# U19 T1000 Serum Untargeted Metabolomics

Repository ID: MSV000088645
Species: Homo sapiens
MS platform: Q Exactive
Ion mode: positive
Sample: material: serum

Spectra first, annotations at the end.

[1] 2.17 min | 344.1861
strong (>30%): 344.1860 [C20H26NO4+ (precursor)] 326.1754 [C20H24NO3+ (H2O lost)]
medium (5-30%): 327.1788 308.1648 [C20H22NO2+ (2 H2O lost)]
weak (<5%): 254.1178 [C16H16NO2+ (C4H10O2 lost)] 309.1683 272.1280 [C16H18NO3+ (C4H8O lost)] 55.0547 [C4H7+]
[2] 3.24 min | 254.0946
strong (>30%): 182.0371 [C9H9ClNO+ (C4H8O lost)] 254.0945 [C13H17ClNO2+ (precursor)]
medium (5-30%): 164.0263 [C9H7ClN+ (C4H10O2 lost)] 74.0967 [C4H12N+ (C9H5ClO2 lost)] 238.0995 232.9285 250.9390 140.0267 [C7H7ClN+ (C6H10O2 lost)] 123.0807 [C8H11O+ (C5H6ClNO lost)] 158.9281 184.0343 137.0965 [C9H13O+ (C4H4ClNO lost)] 138.9949 [C7H4ClO+ (C6H13NO lost)] 84.9597 97.0654 [C6H9O+ (C7H8ClNO lost)] 109.1011 [C8H13+ (C5H4ClNO2 lost)] 214.9180 78.8838 159.1170 [C12H15+ (CH2ClNO2 lost)] 165.8543 72.0811 [C4H10N+ (C9H7ClO2 lost)] 93.9594
[3] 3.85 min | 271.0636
strong (>30%): 271.0636 [C15H12ClN2O+ (precursor)]
medium (5-30%): 140.0266 [C7H7ClN+ (C8H5NO lost)]
weak (<5%): 243.0686 [C14H12ClN2+ (CO lost)] 208.1000 [C14H12N2+•] 165.0219 [C8H6ClN2+ (C7H6O lost)] 90.9767 91.0544 [C7H7+ (C8H5ClN2O lost)] 142.0235 126.1280 192.1386 226.0417 [C14H9ClN+ (CH3NO lost)] 86.0967 123.0808
[4] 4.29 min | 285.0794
strong (>30%): 285.0793 [C16H14ClN2O+ (precursor)]
medium (5-30%): 154.0421 [C8H9ClN+ (C8H5NO lost)] 257.0844 [C15H14ClN2+ (CO lost)]
weak (<5%): 222.1155 [C15H14N2+•] 228.0579 [C14H11ClN+ (C2H3NO lost)] 80.9481 193.0891 [C14H11N+•] 182.0372 [C9H9ClNO+ (C7H5N lost)] 105.0338 [C7H5O+ (C9H9ClN2 lost)] 156.0392 259.0817 91.0543 [C7H7+ (C9H7ClN2O lost)] 155.0452 258.0874 180.0213 [C9H7ClNO+ (C7H7N lost)] 90.9767
[5] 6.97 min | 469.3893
strong (>30%): 85.0286 [C4H5O2+] 415.3573 [C28H47O2+ (3 H2O lost)] 291.2321 95.0857 [C7H11+] 81.0701 [C6H9+] 83.0858 [C6H11+] 57.0704 [C4H9+] 97.1014 [C7H13+] 69.0703 [C5H9+] 109.1015 [C8H13+]
medium (5-30%): 135.1173 [C10H15+] 71.0859 [C5H11+] 121.1015 [C9H13+] 133.1016 [C10H13+] 149.1330 [C11H17+] 123.1172 [C9H15+] 433.3686 [C28H49O3+ (2 H2O lost)] 67.0547 [C5H7+] 119.0859 [C9H11+] 55.0547 [C4H7+] 107.0859 [C8H11+] 85.1014 [C6H13+] 93.0701 [C7H9+] 103.0392 [C4H7O3+] 416.3604 89.0599 189.1645 [C14H21+] 147.1173 [C11H15+] 153.1277 [C10H17O+] 111.1171 [C8H15+] 349.3471 [C24H45O+ (C4H8O4 lost)] 397.3467 [C28H45O+ (H8O4 lost)] 145.1015 [C11H13+] 163.1482 [C12H19+] 125.0965 [C8H13O+] 175.1486 [C13H19+]

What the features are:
1 (344.1861): Level 3: C20H25NO4 | [M+H]+ | 6beta-Naltrexol or isomer | Oc1ccc2c3c1OC1C(O)CCC4(O)C(C2)N(CC2CC2)CCC314
2 (254.0946): Ion formula C13H17ClNO2+; adduct and structure open. Another ion of the same compound would help confirm this.
3 (271.0636): Tentative: Nordiazepam (C15H11ClN2O, [M+H]+), O=C1CN=C(c2ccccc2)c2cc(Cl)ccc2N1, or a close isomer. (Organoheterocyclic compounds / Benzodiazepines)
4 (285.0794): Ion C16H14ClN2O+, likely [M+H]+ of C16H13ClN2O; structure open. Class: Benzodiazepines.
5 (469.3893): Best formula C28H52O5 as [M+H]+; not identified further.
